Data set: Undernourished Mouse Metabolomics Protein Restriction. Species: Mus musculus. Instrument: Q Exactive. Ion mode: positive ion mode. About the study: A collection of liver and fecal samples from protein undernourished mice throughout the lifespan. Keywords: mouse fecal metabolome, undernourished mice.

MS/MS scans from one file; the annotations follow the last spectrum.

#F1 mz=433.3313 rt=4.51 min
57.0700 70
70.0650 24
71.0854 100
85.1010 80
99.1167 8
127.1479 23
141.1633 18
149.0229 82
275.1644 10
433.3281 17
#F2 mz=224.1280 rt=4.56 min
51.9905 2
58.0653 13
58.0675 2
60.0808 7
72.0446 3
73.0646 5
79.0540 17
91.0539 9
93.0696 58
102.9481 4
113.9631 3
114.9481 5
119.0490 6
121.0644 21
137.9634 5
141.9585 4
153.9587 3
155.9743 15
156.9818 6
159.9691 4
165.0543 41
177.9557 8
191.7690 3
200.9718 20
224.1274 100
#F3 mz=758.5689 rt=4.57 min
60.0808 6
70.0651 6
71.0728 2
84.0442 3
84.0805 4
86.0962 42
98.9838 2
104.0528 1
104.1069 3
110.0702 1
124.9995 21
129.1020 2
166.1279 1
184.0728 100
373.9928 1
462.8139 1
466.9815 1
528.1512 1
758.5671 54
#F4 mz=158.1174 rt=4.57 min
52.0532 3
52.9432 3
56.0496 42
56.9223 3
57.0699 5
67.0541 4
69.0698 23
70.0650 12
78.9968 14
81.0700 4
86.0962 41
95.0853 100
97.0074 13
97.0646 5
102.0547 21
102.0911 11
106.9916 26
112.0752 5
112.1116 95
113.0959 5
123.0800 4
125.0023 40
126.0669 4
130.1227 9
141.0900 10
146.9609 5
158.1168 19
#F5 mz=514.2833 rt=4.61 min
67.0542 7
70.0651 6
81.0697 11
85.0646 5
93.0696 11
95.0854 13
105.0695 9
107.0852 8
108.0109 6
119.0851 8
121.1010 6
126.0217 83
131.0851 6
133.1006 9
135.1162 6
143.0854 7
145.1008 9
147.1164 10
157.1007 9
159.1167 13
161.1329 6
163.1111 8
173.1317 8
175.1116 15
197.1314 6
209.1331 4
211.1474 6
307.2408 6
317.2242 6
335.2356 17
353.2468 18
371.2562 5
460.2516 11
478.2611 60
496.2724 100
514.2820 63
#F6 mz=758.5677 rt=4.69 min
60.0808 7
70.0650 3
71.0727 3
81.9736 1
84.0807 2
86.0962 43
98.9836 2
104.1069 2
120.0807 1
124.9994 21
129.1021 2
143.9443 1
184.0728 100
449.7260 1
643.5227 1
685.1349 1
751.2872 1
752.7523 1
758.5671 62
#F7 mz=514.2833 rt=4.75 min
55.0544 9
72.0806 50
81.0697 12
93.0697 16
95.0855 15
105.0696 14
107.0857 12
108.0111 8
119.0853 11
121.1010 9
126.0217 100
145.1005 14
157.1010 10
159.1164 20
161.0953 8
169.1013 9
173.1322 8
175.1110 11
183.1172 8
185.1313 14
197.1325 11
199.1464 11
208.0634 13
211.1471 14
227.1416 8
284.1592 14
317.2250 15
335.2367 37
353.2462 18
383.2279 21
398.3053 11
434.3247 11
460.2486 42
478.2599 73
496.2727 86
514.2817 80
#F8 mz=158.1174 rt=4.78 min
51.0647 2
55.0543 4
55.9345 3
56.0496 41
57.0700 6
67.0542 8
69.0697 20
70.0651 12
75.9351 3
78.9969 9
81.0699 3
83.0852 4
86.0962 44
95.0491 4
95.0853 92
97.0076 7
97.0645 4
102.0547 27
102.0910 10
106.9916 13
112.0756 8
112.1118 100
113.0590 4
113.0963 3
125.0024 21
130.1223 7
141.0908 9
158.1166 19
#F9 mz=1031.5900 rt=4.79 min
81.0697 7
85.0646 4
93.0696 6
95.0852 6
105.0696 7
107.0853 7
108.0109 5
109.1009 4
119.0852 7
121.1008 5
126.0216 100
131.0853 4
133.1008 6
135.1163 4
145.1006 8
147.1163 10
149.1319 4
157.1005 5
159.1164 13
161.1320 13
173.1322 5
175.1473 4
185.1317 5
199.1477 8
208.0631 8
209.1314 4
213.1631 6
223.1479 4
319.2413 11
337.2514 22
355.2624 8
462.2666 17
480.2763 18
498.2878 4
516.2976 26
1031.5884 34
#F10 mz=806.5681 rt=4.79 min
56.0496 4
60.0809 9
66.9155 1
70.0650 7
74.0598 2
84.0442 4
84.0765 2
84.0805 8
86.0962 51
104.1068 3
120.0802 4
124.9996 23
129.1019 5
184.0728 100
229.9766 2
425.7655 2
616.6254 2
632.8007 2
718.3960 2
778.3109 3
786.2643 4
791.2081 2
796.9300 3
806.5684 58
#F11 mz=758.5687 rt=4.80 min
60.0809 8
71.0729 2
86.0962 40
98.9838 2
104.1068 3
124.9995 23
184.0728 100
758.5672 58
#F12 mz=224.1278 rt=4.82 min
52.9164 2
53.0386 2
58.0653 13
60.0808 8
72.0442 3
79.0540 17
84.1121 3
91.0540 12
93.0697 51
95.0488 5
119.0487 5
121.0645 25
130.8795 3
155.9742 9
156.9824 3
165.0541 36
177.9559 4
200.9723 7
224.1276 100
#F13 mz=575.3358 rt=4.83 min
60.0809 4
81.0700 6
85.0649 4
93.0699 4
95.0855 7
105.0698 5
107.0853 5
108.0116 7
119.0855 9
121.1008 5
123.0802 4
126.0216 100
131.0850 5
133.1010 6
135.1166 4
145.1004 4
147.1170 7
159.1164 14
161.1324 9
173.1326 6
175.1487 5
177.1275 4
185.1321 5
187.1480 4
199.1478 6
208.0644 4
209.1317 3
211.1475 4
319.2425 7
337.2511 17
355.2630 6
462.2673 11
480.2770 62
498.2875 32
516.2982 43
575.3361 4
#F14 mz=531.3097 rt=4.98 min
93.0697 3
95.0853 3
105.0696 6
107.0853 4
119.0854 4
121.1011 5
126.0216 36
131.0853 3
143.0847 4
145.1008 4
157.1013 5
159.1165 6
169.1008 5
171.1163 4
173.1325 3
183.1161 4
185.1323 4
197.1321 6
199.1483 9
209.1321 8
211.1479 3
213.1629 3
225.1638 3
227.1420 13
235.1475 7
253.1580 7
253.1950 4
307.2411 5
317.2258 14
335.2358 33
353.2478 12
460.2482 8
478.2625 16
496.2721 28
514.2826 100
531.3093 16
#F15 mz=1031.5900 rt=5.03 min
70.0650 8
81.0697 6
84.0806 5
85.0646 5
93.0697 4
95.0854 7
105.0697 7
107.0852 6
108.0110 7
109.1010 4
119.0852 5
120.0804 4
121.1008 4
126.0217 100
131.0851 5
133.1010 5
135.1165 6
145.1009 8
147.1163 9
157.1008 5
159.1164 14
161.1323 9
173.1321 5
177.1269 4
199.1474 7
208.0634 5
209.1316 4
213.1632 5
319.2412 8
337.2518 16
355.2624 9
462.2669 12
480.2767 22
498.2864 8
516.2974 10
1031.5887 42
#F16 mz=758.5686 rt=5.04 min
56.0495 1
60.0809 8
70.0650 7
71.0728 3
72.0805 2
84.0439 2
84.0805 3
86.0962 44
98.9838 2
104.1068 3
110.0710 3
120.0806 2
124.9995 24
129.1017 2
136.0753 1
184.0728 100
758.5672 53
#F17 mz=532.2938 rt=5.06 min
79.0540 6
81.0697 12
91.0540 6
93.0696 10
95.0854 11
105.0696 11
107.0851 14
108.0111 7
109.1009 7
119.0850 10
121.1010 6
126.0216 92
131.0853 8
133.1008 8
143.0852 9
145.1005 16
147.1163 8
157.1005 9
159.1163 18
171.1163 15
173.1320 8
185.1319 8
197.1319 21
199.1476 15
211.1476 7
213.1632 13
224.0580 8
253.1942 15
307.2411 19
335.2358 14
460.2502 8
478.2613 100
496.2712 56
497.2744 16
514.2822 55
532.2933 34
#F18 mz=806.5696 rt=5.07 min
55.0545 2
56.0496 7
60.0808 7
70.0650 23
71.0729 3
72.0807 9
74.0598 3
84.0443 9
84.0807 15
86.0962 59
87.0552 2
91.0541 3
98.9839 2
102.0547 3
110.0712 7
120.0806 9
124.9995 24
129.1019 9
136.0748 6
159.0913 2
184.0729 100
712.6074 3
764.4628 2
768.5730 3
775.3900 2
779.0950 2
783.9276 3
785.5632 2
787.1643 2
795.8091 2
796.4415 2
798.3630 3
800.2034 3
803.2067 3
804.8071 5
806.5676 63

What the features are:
F1 (433.3313): Precursor ion composition C27H45O4+; no structure assigned.
Annotated peaks: 57.0700 C4H9+; 71.0854 C5H11+; 85.1010 C6H13+; 99.1167 C7H15+; 127.1479 C9H19+; 141.1633 C10H21+; 149.0229 C8H5O3+; 275.1644 C17H23O3+; 433.3281 C27H45O4+ (precursor)
F2 (224.1280): The ion is C12H18NO3+. Confidence 1.00.
Annotated peaks: 58.0653 C3H8N+; 60.0808 C3H10N+; 72.0446 C3H6NO+; 73.0646 C4H9O+; 79.0540 C6H7+; 91.0539 C7H7+; 93.0696 C7H9+; 119.0490 C8H7O+; 121.0644 C8H9O+; 165.0543 C9H9O3+ (C3H9N lost); 224.1274 C12H18NO3+ (precursor)
F3 (758.5689): [M+H]+ of PC 34:2, C42H80NO8P (rule-based lipid annotation). Only the total of carbons and double bonds is known.
Annotated peaks: 60.0808 C3H10N+; 70.0651 C4H8N+; 86.0962 C5H12N+; 124.9995 C2H6O4P+; 184.0728 C5H15NO4P+; 758.5671 C42H81NO8P+ (precursor)
F4 (158.1174): The ion is C8H16NO2+.
Annotated peaks: 56.0496 C3H6N+; 57.0699 C4H9+; 67.0541 C5H7+ (C3H9NO2 lost); 69.0698 C5H9+ (C3H7NO2 lost); 70.0650 C4H8N+ (C4H8O2 lost); 86.0962 C5H12N+ (C3H4O2 lost); 95.0853 C7H11+ (CH5NO2 lost); 97.0646 C6H9O+ (C2H7NO lost); 102.0547 C4H8NO2+ (C4H8 lost); 102.0911 C5H12NO+ (C3H4O lost); 112.0752 C6H10NO+ (C2H6O lost); 112.1116 C7H14N+ (CH2O2 lost); 113.0959 C7H13O+ (CH3NO lost); 123.0800 C8H11O+ (H2O + NH3 lost); 130.1227 C7H16NO+ (CO lost); 141.0900 C8H13O2+ (NH3 lost); 158.1168 C8H16NO2+ (precursor)
Structure candidates for C8H15NO2 [M+H]+, most likely first: 2-aminooct-4-enoic acid, CCCC=CCC(N)C(=O)O: 0.13; 2-amino-6-methylhept-5-enoic acid, CC(C)=CCCC(N)C(=O)O: 0.03; none of these: 0.84
F5 (514.2833): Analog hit: Taurodeoxycholic acid | CC(CCC(=O)NCCS(=O)(=O)O)C1CCC2C3CCC4CC(O)CCC4(C)C3CC(O)C12C | [M+H]+ | delta +13.9793 | +O -H2. That gives C26H43NO7S ([M+H]+). Treat the relationship as a lead only.
Annotated peaks: 67.0542 C5H7+; 81.0697 C6H9+; 93.0696 C7H9+; 95.0854 C7H11+; 105.0695 C8H9+; 107.0852 C8H11+; 108.0109 C2H6NO2S+; 119.0851 C9H11+; 121.1010 C9H13+; 126.0217 C2H8NO3S+; 131.0851 C10H11+; 133.1006 C10H13+; 135.1162 C10H15+; 143.0854 C11H11+; 145.1008 C11H13+; 147.1164 C11H15+; 157.1007 C12H13+; 159.1167 C12H15+; 161.1329 C12H17+; 163.1111 C11H15O+; 173.1317 C13H17+; 175.1116 C12H15O+; 211.1474 C16H19+; 335.2356 C24H31O+; 353.2468 C24H33O2+; 478.2611 C26H40NO5S+ (2 H2O lost); 496.2724 C26H42NO6S+ (H2O lost); 514.2820 C26H44NO7S+ (precursor)
F6 (758.5677): PC 34:2, C42H80NO8P, [M+H]+; phosphatidylcholine by its class-specific fragments. Sum composition; the individual chains are not resolved.
Annotated peaks: 60.0808 C3H10N+; 86.0962 C5H12N+; 124.9994 C2H6O4P+; 184.0728 C5H15NO4P+; 758.5671 C42H81NO8P+ (precursor)
F7 (514.2833): Best ion formula, uncertain: C26H44NO7S+. Likely class: Steroids and steroid derivatives. Confidence 0.79.
Annotated peaks: 55.0544 C4H7+; 72.0806 C4H10N+; 81.0697 C6H9+; 93.0697 C7H9+; 95.0855 C7H11+; 105.0696 C8H9+; 107.0857 C8H11+; 108.0111 C2H6NO2S+; 119.0853 C9H11+; 121.1010 C9H13+; 126.0217 C2H8NO3S+; 145.1005 C11H13+; 157.1010 C12H13+; 159.1164 C12H15+; 161.0953 C11H13O+; 169.1013 C13H13+; 173.1322 C13H17+; 175.1110 C12H15O+; 183.1172 C14H15+; 185.1313 C14H17+; 197.1325 C15H17+; 208.0634 C7H14NO4S+; 211.1471 C16H19+; 227.1416 C16H19O+; 317.2250 C24H29+; 335.2367 C24H31O+; 353.2462 C24H33O2+; 434.3247 C26H44NO4+ (SO3 lost); 460.2486 C23H40O7S+•; 478.2599 C26H40NO5S+ (2 H2O lost); 496.2727 C26H42NO6S+ (H2O lost); 514.2817 C26H44NO7S+ (precursor)
F8 (158.1174): The ion is C8H16NO2+.
Annotated peaks: 55.0543 C4H7+; 56.0496 C3H6N+; 57.0700 C4H9+; 67.0542 C5H7+ (C3H9NO2 lost); 69.0697 C5H9+ (C3H7NO2 lost); 70.0651 C4H8N+ (C4H8O2 lost); 86.0962 C5H12N+ (C3H4O2 lost); 95.0491 C6H7O+ (C2H9NO lost); 95.0853 C7H11+ (CH5NO2 lost); 97.0645 C6H9O+ (C2H7NO lost); 102.0547 C4H8NO2+ (C4H8 lost); 102.0910 C5H12NO+ (C3H4O lost); 112.0756 C6H10NO+ (C2H6O lost); 112.1118 C7H14N+ (CH2O2 lost); 130.1223 C7H16NO+ (CO lost); 141.0908 C8H13O2+ (NH3 lost); 158.1166 C8H16NO2+ (precursor)
Structure candidates for C8H15NO2 [M+H]+, most likely first: 2-aminooct-4-enoic acid, CCCC=CCC(N)C(=O)O: 0.13; 2-amino-6-methylhept-5-enoic acid, CC(C)=CCCC(N)C(=O)O: 0.03; none of these: 0.84
F9 (1031.5900): The ion is C52H91N2O14S2+. Likely class: Steroids and steroid derivatives.
Annotated peaks: 81.0697 C6H9+; 85.0646 C5H9O+; 93.0696 C7H9+; 95.0852 C7H11+; 105.0696 C8H9+; 107.0853 C8H11+; 108.0109 C2H6NO2S+; 109.1009 C8H13+; 119.0852 C9H11+; 121.1008 C9H13+; 126.0216 C2H8NO3S+; 131.0853 C10H11+; 133.1008 C10H13+; 135.1163 C10H15+; 145.1006 C11H13+; 147.1163 C11H15+; 157.1005 C12H13+; 159.1164 C12H15+; 161.1320 C12H17+; 173.1322 C13H17+; 175.1473 C13H19+; 185.1317 C14H17+; 199.1477 C15H19+; 208.0631 C7H14NO4S+; 213.1631 C16H21+; 355.2624 C24H35O2+; 462.2666 C26H40NO4S+; 480.2763 C26H42NO5S+; 516.2976 C26H46NO7S+; 1031.5884 C52H91N2O14S2+ (precursor)
F10 (806.5681): [M+H]+ of PC 38:6, C46H80NO8P (rule-based lipid annotation).
Annotated peaks: 60.0809 C3H10N+; 70.0650 C4H8N+; 84.0805 C5H10N+; 86.0962 C5H12N+; 124.9996 C2H6O4P+; 184.0728 C5H15NO4P+; 806.5684 C46H81NO8P+ (precursor)
F11 (758.5687): Fragments are those of a phosphatidylcholine. Mass fits PC 34:2, C42H80NO8P, as [M+H]+.
Annotated peaks: 60.0809 C3H10N+; 86.0962 C5H12N+; 124.9995 C2H6O4P+; 184.0728 C5H15NO4P+; 758.5672 C42H81NO8P+ (precursor)
F12 (224.1278): The ion is C12H18NO3+.
Annotated peaks: 53.0386 C4H5+; 58.0653 C3H8N+; 60.0808 C3H10N+; 72.0442 C3H6NO+; 79.0540 C6H7+; 91.0540 C7H7+; 93.0697 C7H9+; 95.0488 C6H7O+; 119.0487 C8H7O+; 121.0645 C8H9O+; 165.0541 C9H9O3+ (C3H9N lost); 224.1276 C12H18NO3+ (precursor)
Structure candidates for C12H18NO3 [M]+, most likely first: tyrosine betaine, C[N+](C)(C)C(Cc1ccc(O)cc1)C(=O)O: 0.10; C[N+](C)(C)CC(OC(=O)O)c1ccccc1 (in silico): 0.05; none of these: 0.85
F13 (575.3358): Ion C28H51N2O8S+, likely [M+NH4]+ of C28H47NO8S; structure open. Likely class: Steroids and steroid derivatives.
Annotated peaks: 60.0809 C3H10N+; 81.0700 C6H9+; 85.0649 C5H9O+; 93.0699 C7H9+; 95.0855 C7H11+; 105.0698 C8H9+; 107.0853 C8H11+; 108.0116 C2H6NO2S+; 119.0855 C9H11+; 121.1008 C9H13+; 126.0216 C2H8NO3S+; 131.0850 C10H11+; 133.1010 C10H13+; 135.1166 C10H15+; 145.1004 C11H13+; 147.1170 C11H15+; 159.1164 C12H15+; 161.1324 C12H17+; 173.1326 C13H17+; 175.1487 C13H19+; 185.1321 C14H17+; 199.1478 C15H19+; 211.1475 C16H19+; 337.2511 C16H37N2O3S+; 462.2673 C26H40NO4S+; 480.2770 C26H42NO5S+ (C2H9NO3 lost); 498.2875 C26H44NO6S+ (C2H7NO2 lost); 516.2982 C26H46NO7S+ (C2H5NO lost); 575.3361 C28H51N2O8S+ (precursor)
F14 (531.3097): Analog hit: a known compound | CC(CCC(=O)O)C1CCC2C3C(O)CC4CC(NCCS(=O)(=O)O)CCC4(C)C3CC(O)C12C | [M+NH4]+ | delta -2.0157 | -H2. Ion C26H47N2O7S+, neutral C26H43NO7S. Likely change: two fewer hydrogens (one more ring or double bond). Treat the relationship as a lead only.
Annotated peaks: 93.0697 C7H9+; 95.0853 C7H11+; 105.0696 C8H9+; 107.0853 C8H11+; 119.0854 C9H11+; 121.1011 C9H13+; 126.0216 C2H8NO3S+; 131.0853 C10H11+; 143.0847 C11H11+; 145.1008 C11H13+; 157.1013 C12H13+; 159.1165 C12H15+; 169.1008 C13H13+; 171.1163 C13H15+; 173.1325 C13H17+; 183.1161 C14H15+; 185.1323 C14H17+; 197.1321 C15H17+; 199.1483 C15H19+; 211.1479 C16H19+; 213.1629 C16H21+; 225.1638 C17H21+; 227.1420 C16H19O+; 353.2478 C24H33O2+; 478.2625 C26H40NO5S+ (2 H2O + NH3 lost); 496.2721 C26H42NO6S+ (H2O + NH3 lost); 514.2826 C26H44NO7S+ (NH3 lost); 531.3093 C26H47N2O7S+ (precursor)
F15 (1031.5900): The ion is C52H91N2O14S2+. Likely class: Steroids and steroid derivatives. Confidence 1.00.
Annotated peaks: 70.0650 C4H8N+; 81.0697 C6H9+; 84.0806 C5H10N+; 85.0646 C5H9O+; 93.0697 C7H9+; 95.0854 C7H11+; 105.0697 C8H9+; 107.0852 C8H11+; 108.0110 C2H6NO2S+; 109.1010 C8H13+; 119.0852 C9H11+; 120.0804 C8H10N+; 126.0217 C2H8NO3S+; 131.0851 C10H11+; 133.1010 C10H13+; 135.1165 C10H15+; 145.1009 C11H13+; 147.1163 C11H15+; 157.1008 C12H13+; 159.1164 C12H15+; 161.1323 C12H17+; 173.1321 C13H17+; 199.1474 C15H19+; 208.0634 C7H14NO4S+; 213.1632 C16H21+; 355.2624 C24H35O2+; 480.2767 C26H42NO5S+; 516.2974 C26H46NO7S+; 1031.5887 C52H91N2O14S2+ (precursor)
Structure candidates for C26H45NO7S [2M+H]+, most likely first: taurohyocholic acid, CC(CCC(=O)NCCS(=O)(=O)O)C1CCC2C3C(O)C(O)C4CC(O)CCC4(C)C3CCC12C: 0.30; none of these: 0.70
F16 (758.5686): phosphatidylcholine; PC 34:2; C42H80NO8P; [M+H]+. Only the total of carbons and double bonds is known.
Annotated peaks: 60.0809 C3H10N+; 70.0650 C4H8N+; 86.0962 C5H12N+; 124.9995 C2H6O4P+; 184.0728 C5H15NO4P+; 758.5672 C42H81NO8P+ (precursor)
F17 (532.2938): The ion is C26H46NO8S+. Likely class: Steroids and steroid derivatives. Confidence 0.98.
Annotated peaks: 79.0540 C6H7+; 81.0697 C6H9+; 91.0540 C7H7+; 93.0696 C7H9+; 95.0854 C7H11+; 105.0696 C8H9+; 107.0851 C8H11+; 108.0111 C2H6NO2S+; 109.1009 C8H13+; 119.0850 C9H11+; 121.1010 C9H13+; 126.0216 C2H8NO3S+; 131.0853 C10H11+; 133.1008 C10H13+; 143.0852 C11H11+; 145.1005 C11H13+; 147.1163 C11H15+; 157.1005 C12H13+; 159.1163 C12H15+; 171.1163 C13H15+; 173.1320 C13H17+; 185.1319 C14H17+; 197.1319 C15H17+; 199.1476 C15H19+; 211.1476 C16H19+; 213.1632 C16H21+; 224.0580 C7H14NO5S+; 253.1942 C19H25+; 307.2411 C23H31+; 335.2358 C24H31O+; 460.2502 C26H38NO4S+ (H8O4 lost); 478.2613 C26H40NO5S+ (3 H2O lost); 496.2712 C26H42NO6S+ (2 H2O lost); 514.2822 C26H44NO7S+ (H2O lost); 532.2933 C26H46NO8S+ (precursor)
F18 (806.5696): Lipid: PC 38:6 (C46H80NO8P, [M+H]+). Only the total of carbons and double bonds is known.
Annotated peaks: 56.0496 C3H6N+; 60.0808 C3H10N+; 70.0650 C4H8N+; 72.0807 C4H10N+; 84.0443 C4H6NO+; 84.0807 C5H10N+; 86.0962 C5H12N+; 120.0806 C8H10N+; 124.9995 C2H6O4P+; 136.0748 C8H10NO+; 184.0729 C5H15NO4P+; 806.5676 C46H81NO8P+ (precursor)
